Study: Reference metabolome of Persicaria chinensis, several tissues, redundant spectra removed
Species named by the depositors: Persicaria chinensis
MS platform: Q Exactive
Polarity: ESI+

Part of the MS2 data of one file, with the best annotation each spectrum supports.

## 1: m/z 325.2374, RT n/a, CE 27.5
strong (>30%): 55.0552 [C4H7+] 67.0551 [C5H7+] 69.0708 [C5H9+] 79.0549 [C6H7+] 81.0707 [C6H9+] 83.0497 [C5H7O+] 83.0862 [C6H11+] 91.0549 [C7H7+] 93.0704 [C7H9+] 95.0498 [C6H7O+] 95.0861 [C7H11+] 105.0704 [C8H9+] 107.0859 [C8H11+] 109.1018 [C8H13+] 119.0855 [C9H11+] 121.1016 [C9H13+] 135.1171 [C10H15+] 149.0964 [C10H13O+] 163.1117 [C11H15O+] 223.1331 [C13H19O3+] 275.2011 [C18H27O2+] 293.2112 [C18H29O3+]
medium (5-30%): 97.1016 [C7H13+] 111.0808 [C7H11O+] 125.0963 [C8H13O+] 133.1013 [C10H13+] 145.1016 [C11H13+] 153.1275 [C10H17O+]
What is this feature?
Composition C19H33O4+; not identified further. (p = 1.00)

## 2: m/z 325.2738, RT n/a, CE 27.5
strong (>30%): 67.0551 [C5H7+] 69.0708 [C5H9+] 81.0706 [C6H9+] 93.0705 [C7H9+] 95.0861 [C7H11+] 107.0861 [C8H11+] 109.1016 [C8H13+] 123.1173 [C9H15+]
medium (5-30%): 55.0552 [C4H7+] 57.0707 [C4H9+] 79.0550 [C6H7+] 83.0499 [C5H7O+] 83.0864 [C6H11+] 85.0654 [C5H9O+] 91.0548 [C7H7+] 97.1017 [C7H13+] 105.0706 [C8H9+] 111.0812 [C7H11O+] 119.0858 [C9H11+] 121.1016 [C9H13+] 133.1013 [C10H13+] 135.1172 [C10H15+] 137.1328 [C10H17+] 139.1118 [C9H15O+] 149.1326 [C11H17+] 163.0391 307.2635 [C20H35O2+] 325.2749 [C20H37O3+ (precursor)]
Which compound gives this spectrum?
Composition C20H37O3+; not identified further. (p = 1.00)

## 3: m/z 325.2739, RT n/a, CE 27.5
strong (>30%): 55.0551 [C4H7+] 67.0551 [C5H7+] 69.0707 [C5H9+] 81.0706 [C6H9+] 83.0862 [C6H11+] 93.0705 [C7H9+] 95.0861 [C7H11+] 107.0860 [C8H11+] 109.1016 [C8H13+] 111.0808 [C7H11O+] 121.1015 [C9H13+] 123.1171 [C9H15+] 325.2739 [C20H37O3+ (precursor)]
medium (5-30%): 57.0707 [C4H9+] 79.0550 [C6H7+] 83.0498 [C5H7O+] 91.0548 [C7H7+] 97.1017 [C7H13+] 105.0704 [C8H9+] 109.0653 [C7H9O+] 119.0858 [C9H11+] 135.1171 [C10H15+] 139.1119 [C9H15O+] 149.1331 [C11H17+] 154.1228 163.0391 171.1494 307.2636 [C20H35O2+]
Identity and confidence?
Composition C20H37O3+; not identified further. (p = 1.00)

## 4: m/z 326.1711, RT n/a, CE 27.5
strong (>30%): 70.0659 [C4H8N+] 98.9847 213.1234 [C10H17N2O3+]
medium (5-30%): 116.0709 [C5H10NO2+] 129.0658 [C5H9N2O2+] 153.0183 [C7H5O4+] 174.9925 181.0496 [C9H9O4+]
What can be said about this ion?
Likely formula C15H23N3O5 ([M+H]+, ion C15H24N3O5+). (p = 0.99).
Structure candidates for C15H23N3O5 [M+H]+, most likely first: CC(=O)NC(C)C(=O)N1CCCC1C(=O)N1CCCC1C(=O)O (in silico), p=0.22; O=C(O)C1CCCN1C(=O)C1CCCN1C(=O)C1CC(O)CN1, p=0.04; none of these, p=0.74

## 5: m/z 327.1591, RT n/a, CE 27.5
strong (>30%): 98.9847 133.0650 [C9H9O+] 137.0598 [C8H9O2+] 163.0755 [C10H11O2+]
medium (5-30%): 91.0549 [C7H7+] 103.0547 [C8H7+] 105.0703 [C8H9+] 121.0652 [C8H9O+] 122.0365 131.0493 [C9H7O+] 135.0806 [C9H11O+] 145.0648 [C10H9O+] 151.0755 [C9H11O2+] 174.9922 295.1329 [C19H19O3+] 327.1593 [C20H23O4+ (precursor)]
weak (<5%): 81.0342 [C5H5O+] 263.1068 [C18H15O2+]
What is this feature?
Composition C20H23O4+; not identified further. (p = 1.00).
Structure candidates, most likely first: Secoisolariciresinol, COc1cc(CC(CO)C(CO)Cc2ccc(O)c(OC)c2)ccc1O as [M+H-2H2O]+, p=0.30; COc1ccc2c(c1)CC(C1COc3ccc(OC)cc3C1)CO2 as [M+H]+, p=0.03; none of these, p=0.67
